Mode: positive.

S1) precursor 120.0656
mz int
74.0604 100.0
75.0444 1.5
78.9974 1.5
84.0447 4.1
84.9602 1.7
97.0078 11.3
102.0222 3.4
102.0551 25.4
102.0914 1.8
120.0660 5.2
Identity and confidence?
Ion C4H10NO3+, likely [M+H]+ of C4H9NO3; structure open. Likely class: Carboxylic acids and derivatives. Estimated probability 0.99. It comes off at 1.1 min.
Peak formulas, by exact mass: m/z 74.0604 C3H8NO+; m/z 84.0447 C4H6NO+; m/z 102.0551 C4H8NO2+; m/z 120.0660 precursor
Possible structures for C4H9NO3 [M+H]+ (probability): threonine, CC(O)C(N)C(=O)O (32%); none of these (68%)

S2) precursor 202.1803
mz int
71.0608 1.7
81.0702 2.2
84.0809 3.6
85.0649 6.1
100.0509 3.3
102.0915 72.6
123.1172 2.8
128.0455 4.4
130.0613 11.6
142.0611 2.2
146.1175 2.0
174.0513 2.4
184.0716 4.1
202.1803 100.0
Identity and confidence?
C11H23NO2, seen as [M+H]+. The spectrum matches 4-Hydroxy-1-(2-hydroxyethyl)-2,2,6,6-tetramethylpiperidine, CC1(C)CC(O)CC(C)(C)N1CCO (MSI level 2). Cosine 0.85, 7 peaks. It comes off at 1.2 min.
Peak formulas, by exact mass: m/z 81.0702 C6H9+; m/z 84.0809 C5H10N+ tetrahydropyridinium (piperidine type); m/z 85.0649 C5H9O+; m/z 102.0915 C5H12NO+; m/z 123.1172 C9H15+; m/z 146.1175 C7H16NO2+; m/z 202.1803 precursor

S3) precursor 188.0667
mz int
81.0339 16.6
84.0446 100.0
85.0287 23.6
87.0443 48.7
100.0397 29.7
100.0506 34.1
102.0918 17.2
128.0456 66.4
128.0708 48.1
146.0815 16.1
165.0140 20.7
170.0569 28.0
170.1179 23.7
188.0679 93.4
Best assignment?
Composition C6H10N3O4+; not identified further. Estimated probability 0.95. It comes off at 1.7 min.
Peak formulas, by exact mass: m/z 81.0339 C5H5O+; m/z 84.0446 C4H6NO+; m/z 85.0287 C4H5O2+; m/z 87.0443 C4H7O2+; m/z 100.0397 C4H6NO2+; m/z 100.0506 C3H6N3O+; m/z 128.0456 C4H6N3O2+; m/z 170.0569 C6H8N3O3+; m/z 188.0679 precursor

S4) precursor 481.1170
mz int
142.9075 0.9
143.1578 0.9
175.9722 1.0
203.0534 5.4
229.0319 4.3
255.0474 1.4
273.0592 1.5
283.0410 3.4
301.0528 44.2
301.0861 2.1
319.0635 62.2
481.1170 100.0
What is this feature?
Ion C16H26NaO15+, likely [M+Na]+ of C16H26O15; structure open. Estimated probability 0.97. It comes off at 2.2 min.
Peak formulas, by exact mass: m/z 203.0534 C6H12NaO6+; m/z 229.0319 C7H10NaO7+; m/z 301.0528 C10H14NaO9+; m/z 319.0635 C10H16NaO10+; m/z 481.1170 precursor

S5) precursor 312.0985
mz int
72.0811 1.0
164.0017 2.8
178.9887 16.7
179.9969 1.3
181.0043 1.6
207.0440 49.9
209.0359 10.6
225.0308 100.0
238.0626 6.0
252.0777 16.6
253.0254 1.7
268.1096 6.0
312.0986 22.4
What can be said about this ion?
Not annotated. It comes off at 3.2 min.

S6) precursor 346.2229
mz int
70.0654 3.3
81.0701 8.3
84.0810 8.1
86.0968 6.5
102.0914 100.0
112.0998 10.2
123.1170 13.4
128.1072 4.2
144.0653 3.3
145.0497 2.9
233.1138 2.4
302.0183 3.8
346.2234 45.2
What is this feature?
Ion C17H32NO6+, likely [M+H]+ of C17H31NO6; structure open. Estimated probability 0.97. It comes off at 7.4 min.
Peak formulas, by exact mass: m/z 81.0701 C6H9+; m/z 84.0810 C5H10N+; m/z 86.0968 C5H12N+; m/z 102.0914 C5H12NO+; m/z 123.1170 C9H15+; m/z 128.1072 C7H14NO+; m/z 346.2234 precursor
Possible structures for C17H31NO6 [M+H]+ (probability): CC1(C)CC(OC(=O)CCC(=O)OCCO)CC(C)(C)N1CCO (in silico) (16%); CC1(C)CC(OCCOC(=O)CCC(=O)O)CC(C)(C)N1CCO (in silico) (5%); none of these (79%)

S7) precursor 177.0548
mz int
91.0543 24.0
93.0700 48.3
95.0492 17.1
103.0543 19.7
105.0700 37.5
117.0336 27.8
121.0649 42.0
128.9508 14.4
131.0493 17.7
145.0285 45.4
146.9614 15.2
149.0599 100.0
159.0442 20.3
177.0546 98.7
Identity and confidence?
Composition C10H9O3+; not identified further. Likely class: Benzofurans. Estimated probability 1.00. It comes off at 7.6 min.
Peak formulas, by exact mass: m/z 91.0543 C7H7+; m/z 93.0700 C7H9+; m/z 95.0492 C6H7O+; m/z 103.0543 C8H7+; m/z 105.0700 C8H9+; m/z 117.0336 C8H5O+; m/z 121.0649 C8H9O+; m/z 131.0493 C9H7O+; m/z 145.0285 C9H5O2+; m/z 149.0599 C9H9O2+; m/z 159.0442 C10H7O2+; m/z 177.0546 precursor

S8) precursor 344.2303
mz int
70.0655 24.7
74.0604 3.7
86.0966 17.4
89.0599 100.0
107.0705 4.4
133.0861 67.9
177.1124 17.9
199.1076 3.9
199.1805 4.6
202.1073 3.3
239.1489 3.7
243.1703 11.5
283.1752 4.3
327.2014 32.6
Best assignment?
Composition C14H34NO8+; not identified further. Estimated probability 1.00. It comes off at 8.0 min.
Peak formulas, by exact mass: m/z 89.0599 C4H9O2+; m/z 107.0705 C4H11O3+; m/z 133.0861 C6H13O3+; m/z 177.1124 C8H17O4+; m/z 283.1752 C12H27O7+; m/z 327.2014 C14H31O8+

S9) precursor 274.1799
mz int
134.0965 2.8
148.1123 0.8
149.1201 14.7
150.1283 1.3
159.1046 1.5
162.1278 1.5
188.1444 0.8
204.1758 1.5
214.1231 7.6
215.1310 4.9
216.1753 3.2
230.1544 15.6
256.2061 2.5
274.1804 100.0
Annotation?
Composition C17H24NO2+; not identified further. Estimated probability 0.92. It comes off at 8.6 min.
Peak formulas, by exact mass: m/z 134.0965 C9H12N+; m/z 148.1123 C10H14N+; m/z 149.1201 C10H15N+•; m/z 150.1283 C10H16N+; m/z 162.1278 C11H16N+; m/z 188.1444 C13H18N+; m/z 204.1758 C14H22N+; m/z 214.1231 C14H16NO+; m/z 215.1310 C14H17NO+•; m/z 216.1753 C15H22N+; m/z 230.1544 C15H20NO+; m/z 274.1804 precursor

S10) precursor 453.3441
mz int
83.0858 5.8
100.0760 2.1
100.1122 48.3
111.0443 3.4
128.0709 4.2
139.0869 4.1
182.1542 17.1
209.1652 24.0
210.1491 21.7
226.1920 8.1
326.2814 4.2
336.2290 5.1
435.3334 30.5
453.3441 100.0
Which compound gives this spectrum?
Composition C24H45N4O4+; not identified further. Estimated probability 0.99. It comes off at 8.7 min.
Peak formulas, by exact mass: m/z 83.0858 C6H11+; m/z 100.0760 C5H10NO+; m/z 100.1122 C6H14N+; m/z 111.0443 C6H7O2+; m/z 128.0709 C6H10NO2+; m/z 139.0869 C7H11N2O+; m/z 182.1542 C11H20NO+; m/z 209.1652 C12H21N2O+; m/z 210.1491 C12H20NO2+; m/z 226.1920 C12H24N3O+; m/z 326.2814 C18H36N3O2+; m/z 336.2290 C18H30N3O3+; m/z 435.3334 C24H43N4O3+; m/z 453.3441 precursor

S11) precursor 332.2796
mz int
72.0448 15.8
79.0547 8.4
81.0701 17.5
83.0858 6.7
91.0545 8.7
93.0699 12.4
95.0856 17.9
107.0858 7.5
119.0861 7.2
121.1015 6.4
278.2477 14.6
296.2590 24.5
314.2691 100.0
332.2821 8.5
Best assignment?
Ion C18H38NO4+, likely [M+H]+ of C18H37NO4; structure open. Estimated probability 0.87. It comes off at 9.1 min.
Peak formulas, by exact mass: m/z 72.0448 C3H6NO+; m/z 79.0547 C6H7+; m/z 81.0701 C6H9+; m/z 83.0858 C6H11+; m/z 91.0545 C7H7+; m/z 93.0699 C7H9+; m/z 95.0856 C7H11+; m/z 107.0858 C8H11+; m/z 119.0861 C9H11+; m/z 121.1015 C9H13+; m/z 278.2477 C18H32NO+; m/z 296.2590 C18H34NO2+; m/z 314.2691 C18H36NO3+; m/z 332.2821 precursor

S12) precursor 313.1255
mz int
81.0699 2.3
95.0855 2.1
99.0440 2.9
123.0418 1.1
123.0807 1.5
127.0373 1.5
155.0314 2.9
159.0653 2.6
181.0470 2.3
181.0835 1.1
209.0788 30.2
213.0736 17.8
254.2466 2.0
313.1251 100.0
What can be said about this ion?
Ion C13H22NaO7+, likely [M+Na]+ of C13H22O7; structure open. Estimated probability 0.94. It comes off at 9.5 min.
Peak formulas, by exact mass: m/z 81.0699 C6H9+; m/z 95.0855 C7H11+; m/z 99.0440 C5H7O2+; m/z 123.0807 C8H11O+; m/z 127.0373 C4H8NaO3+; m/z 155.0314 C5H8NaO4+; m/z 159.0653 C7H11O4+; m/z 181.0470 C7H10NaO4+; m/z 209.0788 C9H14NaO4+; m/z 213.0736 C8H14NaO5+; m/z 313.1251 precursor

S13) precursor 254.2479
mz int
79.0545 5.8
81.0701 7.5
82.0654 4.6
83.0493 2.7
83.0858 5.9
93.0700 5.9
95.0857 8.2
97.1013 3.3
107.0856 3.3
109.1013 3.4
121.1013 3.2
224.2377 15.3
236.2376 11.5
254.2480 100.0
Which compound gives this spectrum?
Composition C16H32NO+; not identified further. Estimated probability 0.99. It comes off at 9.6 min.
Peak formulas, by exact mass: m/z 79.0545 C6H7+; m/z 81.0701 C6H9+; m/z 82.0654 C5H8N+; m/z 83.0493 C5H7O+; m/z 83.0858 C6H11+; m/z 93.0700 C7H9+; m/z 95.0857 C7H11+; m/z 97.1013 C7H13+; m/z 107.0856 C8H11+; m/z 109.1013 C8H13+; m/z 121.1013 C9H13+; m/z 224.2377 C15H30N+; m/z 236.2376 C16H30N+; m/z 254.2480 precursor

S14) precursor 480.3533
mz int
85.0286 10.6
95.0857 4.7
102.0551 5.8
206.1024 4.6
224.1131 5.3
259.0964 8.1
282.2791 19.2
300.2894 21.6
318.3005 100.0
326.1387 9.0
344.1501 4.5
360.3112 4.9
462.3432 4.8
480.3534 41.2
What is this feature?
Ion C24H50NO8+, likely [M+H]+ of C24H49NO8; structure open. Estimated probability 0.95. It comes off at 9.6 min.
Peak formulas, by exact mass: m/z 85.0286 C4H5O2+; m/z 95.0857 C7H11+; m/z 102.0551 C4H8NO2+; m/z 206.1024 C8H16NO5+; m/z 224.1131 C8H18NO6+; m/z 282.2791 C18H36NO+; m/z 300.2894 C18H38NO2+; m/z 318.3005 C18H40NO3+; m/z 360.3112 C20H42NO4+; m/z 462.3432 C24H48NO7+; m/z 480.3534 precursor

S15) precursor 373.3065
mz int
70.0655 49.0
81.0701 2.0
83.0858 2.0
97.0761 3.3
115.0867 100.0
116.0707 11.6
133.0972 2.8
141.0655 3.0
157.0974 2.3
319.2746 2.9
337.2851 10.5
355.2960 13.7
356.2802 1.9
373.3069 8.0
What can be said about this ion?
Ion C20H41N2O4+, likely [M+H]+ of C20H40N2O4; structure open. Likely class: Carboxylic acids and derivatives. Estimated probability 0.99. It comes off at 9.6 min.
Peak formulas, by exact mass: m/z 70.0655 C4H8N+; m/z 115.0867 C5H11N2O+; m/z 116.0707 C5H10NO2+; m/z 337.2851 C20H37N2O2+; m/z 355.2960 C20H39N2O3+; m/z 373.3069 precursor

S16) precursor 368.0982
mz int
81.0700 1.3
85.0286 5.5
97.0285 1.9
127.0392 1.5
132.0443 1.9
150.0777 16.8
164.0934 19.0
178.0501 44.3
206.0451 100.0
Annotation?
Ion C16H18NO9+, likely [M+H]+ of C16H17NO9; structure open. Estimated probability 0.98. It comes off at 9.7 min.
Peak formulas, by exact mass: m/z 85.0286 C4H5O2+; m/z 178.0501 C9H8NO3+; m/z 206.0451 C10H8NO4+
Possible structures for C16H17NO9 [M+H]+ (probability): Xanthurenate-8-O-glucoside, O=C(O)c1cc(O)c2cccc(OC3OC(CO)C(O)C(O)C3O)c2n1 (19%); O=C(O)c1cc(OC2OC(CO)C(O)C(O)C2O)c2cccc(O)c2n1 (3%); none of these (78%)

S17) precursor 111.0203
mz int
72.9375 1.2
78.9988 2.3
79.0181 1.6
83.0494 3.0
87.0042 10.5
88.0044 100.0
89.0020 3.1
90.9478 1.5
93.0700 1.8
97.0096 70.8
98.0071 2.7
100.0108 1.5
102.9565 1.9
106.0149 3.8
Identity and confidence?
Unknown. It comes off at 9.8 min.

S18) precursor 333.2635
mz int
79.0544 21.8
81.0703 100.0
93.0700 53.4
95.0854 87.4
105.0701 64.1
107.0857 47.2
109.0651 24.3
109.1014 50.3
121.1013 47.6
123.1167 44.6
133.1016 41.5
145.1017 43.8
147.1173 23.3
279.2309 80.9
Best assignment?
Ion C18H37O5+, likely [M+H]+ of C18H36O5; structure open. Likely class: Fatty Acyls. Estimated probability 0.93. It comes off at 9.9 min.
Peak formulas, by exact mass: m/z 79.0544 C6H7+; m/z 81.0703 C6H9+; m/z 93.0700 C7H9+; m/z 95.0854 C7H11+; m/z 105.0701 C8H9+; m/z 107.0857 C8H11+; m/z 109.0651 C7H9O+; m/z 109.1014 C8H13+; m/z 121.1013 C9H13+; m/z 123.1167 C9H15+; m/z 133.1016 C10H13+; m/z 145.1017 C11H13+; m/z 147.1173 C11H15+; m/z 279.2309 C18H31O2+

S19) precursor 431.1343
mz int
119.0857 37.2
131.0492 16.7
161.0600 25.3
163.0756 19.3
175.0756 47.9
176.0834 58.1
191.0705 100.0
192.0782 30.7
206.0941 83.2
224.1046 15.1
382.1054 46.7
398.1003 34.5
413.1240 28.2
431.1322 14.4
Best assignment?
Ion C22H23O9+, likely [M+H]+ of C22H22O9; structure open. Estimated probability 0.99. It comes off at 10.0 min.
Peak formulas, by exact mass: m/z 119.0857 C9H11+; m/z 131.0492 C9H7O+; m/z 161.0600 C10H9O2+; m/z 163.0756 C10H11O2+; m/z 175.0756 C11H11O2+; m/z 176.0834 C11H12O2+•; m/z 191.0705 C11H11O3+; m/z 192.0782 C11H12O3+•; m/z 206.0941 C12H14O3+•; m/z 224.1046 C12H16O4+•; m/z 382.1054 C21H18O7+•; m/z 398.1003 C21H18O8+•; m/z 413.1240 C22H21O8+; m/z 431.1322 precursor
Possible structures for C22H22O9 [M+H]+ (probability): COc1cc(C2Oc3c(c(OC)cc4ccc(=O)oc34)OC2CO)cc(OC)c1OC (29%); COc1cc(C2Oc3c(OC)cc4ccc(=O)oc4c3OC2CO)cc(OC)c1OC (in silico) (14%); none of these (57%)

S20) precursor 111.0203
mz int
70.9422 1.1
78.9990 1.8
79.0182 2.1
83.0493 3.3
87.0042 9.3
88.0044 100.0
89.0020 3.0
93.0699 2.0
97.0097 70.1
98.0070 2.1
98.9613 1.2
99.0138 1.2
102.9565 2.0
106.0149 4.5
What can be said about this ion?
No annotation. It comes off at 10.1 min.

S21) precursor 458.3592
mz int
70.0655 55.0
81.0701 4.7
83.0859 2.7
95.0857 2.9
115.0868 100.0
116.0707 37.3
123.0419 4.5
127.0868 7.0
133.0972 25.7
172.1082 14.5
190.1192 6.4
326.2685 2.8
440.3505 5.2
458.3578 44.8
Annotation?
Ion C24H48N3O5+, likely [M+H]+ of C24H47N3O5; structure open. Estimated probability 0.97. It comes off at 10.1 min.
Peak formulas, by exact mass: m/z 70.0655 C4H8N+; m/z 81.0701 C6H9+; m/z 115.0868 C5H11N2O+; m/z 116.0707 C5H10NO2+; m/z 127.0868 C6H11N2O+; m/z 133.0972 C5H13N2O2+; m/z 172.1082 C7H14N3O2+; m/z 190.1192 C7H16N3O3+; m/z 440.3505 C24H46N3O4+; m/z 458.3578 precursor
Possible structures for C24H47N3O5 [M+H]+ (probability): CCCCCCCCCCCCCCC(O)CC(=O)NCC(=O)NC(CCCN)C(=O)O (in silico) (21%); none of these (79%)

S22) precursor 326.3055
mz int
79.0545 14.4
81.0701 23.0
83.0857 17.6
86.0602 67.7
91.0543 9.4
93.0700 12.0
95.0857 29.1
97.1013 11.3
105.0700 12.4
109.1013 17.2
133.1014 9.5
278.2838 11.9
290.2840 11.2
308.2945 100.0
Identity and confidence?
Composition C20H40NO2+; not identified further. Estimated probability 1.00. It comes off at 10.2 min.
Peak formulas, by exact mass: m/z 79.0545 C6H7+; m/z 81.0701 C6H9+; m/z 83.0857 C6H11+; m/z 86.0602 C4H8NO+; m/z 91.0543 C7H7+; m/z 93.0700 C7H9+; m/z 95.0857 C7H11+; m/z 97.1013 C7H13+; m/z 105.0700 C8H9+; m/z 109.1013 C8H13+; m/z 133.1014 C10H13+; m/z 278.2838 C19H36N+; m/z 290.2840 C20H36N+; m/z 308.2945 C20H38NO+

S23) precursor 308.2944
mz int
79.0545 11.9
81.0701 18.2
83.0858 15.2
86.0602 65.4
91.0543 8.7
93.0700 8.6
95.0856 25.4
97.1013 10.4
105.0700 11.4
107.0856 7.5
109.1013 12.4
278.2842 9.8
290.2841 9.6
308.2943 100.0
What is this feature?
Composition C20H38NO+; not identified further. Estimated probability 0.96. May be an in-source fragment of S22. It comes off at 10.2 min.
Peak formulas, by exact mass: m/z 79.0545 C6H7+; m/z 81.0701 C6H9+; m/z 83.0858 C6H11+; m/z 86.0602 C4H8NO+; m/z 91.0543 C7H7+; m/z 93.0700 C7H9+; m/z 95.0856 C7H11+; m/z 97.1013 C7H13+; m/z 105.0700 C8H9+; m/z 107.0856 C8H11+; m/z 109.1013 C8H13+; m/z 278.2842 C19H36N+; m/z 290.2841 C20H36N+; m/z 308.2943 precursor

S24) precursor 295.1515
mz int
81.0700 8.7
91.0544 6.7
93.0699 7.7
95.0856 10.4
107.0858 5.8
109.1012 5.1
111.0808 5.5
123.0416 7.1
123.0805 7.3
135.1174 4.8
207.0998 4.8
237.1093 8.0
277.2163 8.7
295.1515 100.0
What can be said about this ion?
Composition C14H24NaO5+; not identified further. This ion alone may not settle the call. Estimated probability 0.95. It comes off at 10.3 min.
Peak formulas, by exact mass: m/z 81.0700 C6H9+; m/z 91.0544 C7H7+; m/z 93.0699 C7H9+; m/z 95.0856 C7H11+; m/z 107.0858 C8H11+; m/z 109.1012 C8H13+; m/z 111.0808 C7H11O+; m/z 123.0416 C5H8NaO2+; m/z 123.0805 C8H11O+; m/z 135.1174 C10H15+; m/z 207.0998 C10H16NaO3+; m/z 237.1093 C11H18NaO4+; m/z 295.1515 precursor

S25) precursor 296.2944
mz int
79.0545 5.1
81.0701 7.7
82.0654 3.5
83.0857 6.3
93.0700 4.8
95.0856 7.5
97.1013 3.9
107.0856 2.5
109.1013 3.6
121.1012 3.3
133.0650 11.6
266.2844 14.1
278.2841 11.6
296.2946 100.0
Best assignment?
Composition C19H38NO+; not identified further. Estimated probability 1.00. It comes off at 10.3 min.
Peak formulas, by exact mass: m/z 79.0545 C6H7+; m/z 81.0701 C6H9+; m/z 82.0654 C5H8N+; m/z 83.0857 C6H11+; m/z 93.0700 C7H9+; m/z 95.0856 C7H11+; m/z 97.1013 C7H13+; m/z 107.0856 C8H11+; m/z 109.1013 C8H13+; m/z 121.1012 C9H13+; m/z 266.2844 C18H36N+; m/z 278.2841 C19H36N+; m/z 296.2946 precursor

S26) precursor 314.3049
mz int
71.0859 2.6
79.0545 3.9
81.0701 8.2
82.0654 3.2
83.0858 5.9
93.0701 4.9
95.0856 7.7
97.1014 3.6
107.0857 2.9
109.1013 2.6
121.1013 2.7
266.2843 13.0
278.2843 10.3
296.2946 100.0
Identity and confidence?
Ion C19H40NO2+, likely [M+H]+ of C19H39NO2; structure open. Estimated probability 0.97. It comes off at 10.3 min.
Peak formulas, by exact mass: m/z 81.0701 C6H9+; m/z 83.0858 C6H11+; m/z 93.0701 C7H9+; m/z 95.0856 C7H11+; m/z 266.2843 C18H36N+; m/z 278.2843 C19H36N+; m/z 296.2946 C19H38NO+

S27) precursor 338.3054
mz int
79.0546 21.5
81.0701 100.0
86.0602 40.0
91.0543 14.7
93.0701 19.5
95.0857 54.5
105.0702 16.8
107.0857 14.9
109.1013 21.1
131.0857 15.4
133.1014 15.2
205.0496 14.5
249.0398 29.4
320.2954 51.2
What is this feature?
Ion C21H40NO2+, likely [M+H]+ of C21H39NO2; structure open. Estimated probability 0.86. It comes off at 10.4 min.
Peak formulas, by exact mass: m/z 79.0546 C6H7+; m/z 81.0701 C6H9+; m/z 86.0602 C4H8NO+; m/z 91.0543 C7H7+; m/z 93.0701 C7H9+; m/z 95.0857 C7H11+; m/z 105.0702 C8H9+; m/z 107.0857 C8H11+; m/z 109.1013 C8H13+; m/z 131.0857 C10H11+; m/z 133.1014 C10H13+; m/z 320.2954 C21H38NO+

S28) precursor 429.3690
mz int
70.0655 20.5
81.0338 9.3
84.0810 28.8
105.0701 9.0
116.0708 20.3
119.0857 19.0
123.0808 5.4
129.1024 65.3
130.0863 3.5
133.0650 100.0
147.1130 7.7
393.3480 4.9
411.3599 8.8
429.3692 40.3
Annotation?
Ion C24H49N2O4+, likely [M+H]+ of C24H48N2O4; structure open. Estimated probability 0.77. It comes off at 10.6 min.
Peak formulas, by exact mass: m/z 70.0655 C4H8N+; m/z 81.0338 C5H5O+; m/z 84.0810 C5H10N+; m/z 105.0701 C8H9+; m/z 116.0708 C5H10NO2+; m/z 119.0857 C9H11+; m/z 123.0808 C8H11O+; m/z 129.1024 C6H13N2O+; m/z 133.0650 C9H9O+; m/z 147.1130 C6H15N2O2+; m/z 393.3480 C24H45N2O2+; m/z 411.3599 C24H47N2O3+; m/z 429.3692 precursor
Possible structures for C24H48N2O4 [M+H]+ (probability): CCCCCCCCCCCCCCCC(O)CC(=O)NC(CCCCN)C(=O)O (in silico) (12%); CCCCCCCCCCCCCCCCC(O)CC(=O)NC(CCCN)C(=O)O (in silico) (4%); 6-amino-2-(12-hydroxyoctadecanoylamino)hexanoic acid, CCCCCCC(O)CCCCCCCCCCC(=O)NC(CCCCN)C(=O)O (3%); none of these (81%)

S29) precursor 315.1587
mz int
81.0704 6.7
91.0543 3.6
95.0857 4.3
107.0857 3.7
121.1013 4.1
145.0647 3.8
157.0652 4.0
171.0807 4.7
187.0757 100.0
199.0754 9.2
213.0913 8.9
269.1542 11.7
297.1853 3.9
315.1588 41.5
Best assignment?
Composition C19H23O4+; not identified further. Estimated probability 1.00. It comes off at 10.6 min.
Peak formulas, by exact mass: m/z 81.0704 C6H9+; m/z 95.0857 C7H11+; m/z 121.1013 C9H13+; m/z 157.0652 C11H9O+; m/z 171.0807 C12H11O+; m/z 187.0757 C12H11O2+; m/z 199.0754 C13H11O2+; m/z 213.0913 C14H13O2+; m/z 269.1542 C18H21O2+; m/z 315.1588 precursor

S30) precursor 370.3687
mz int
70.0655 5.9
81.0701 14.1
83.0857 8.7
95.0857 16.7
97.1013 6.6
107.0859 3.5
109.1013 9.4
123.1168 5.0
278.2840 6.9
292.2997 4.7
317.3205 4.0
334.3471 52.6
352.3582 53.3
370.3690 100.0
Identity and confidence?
Ion C23H48NO2+, likely [M+H]+ of C23H47NO2; structure open. Estimated probability 0.80. It comes off at 10.6 min.
Peak formulas, by exact mass: m/z 70.0655 C4H8N+; m/z 81.0701 C6H9+; m/z 83.0857 C6H11+; m/z 95.0857 C7H11+; m/z 97.1013 C7H13+; m/z 107.0859 C8H11+; m/z 109.1013 C8H13+; m/z 123.1168 C9H15+; m/z 292.2997 C20H38N+; m/z 317.3205 C23H41+; m/z 334.3471 C23H44N+; m/z 352.3582 C23H46NO+; m/z 370.3690 precursor

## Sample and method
Sample origin: Solanum lycopersicum
Acquired on: Q Exactive
Preparation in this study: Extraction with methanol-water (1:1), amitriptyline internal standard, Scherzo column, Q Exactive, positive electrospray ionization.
This injection: extract: moist swab (50% ethanol); method: Scherzo column, positive ESI, Q Exactive; material: Surface
Study: Tomato Endophyte Positive Mode
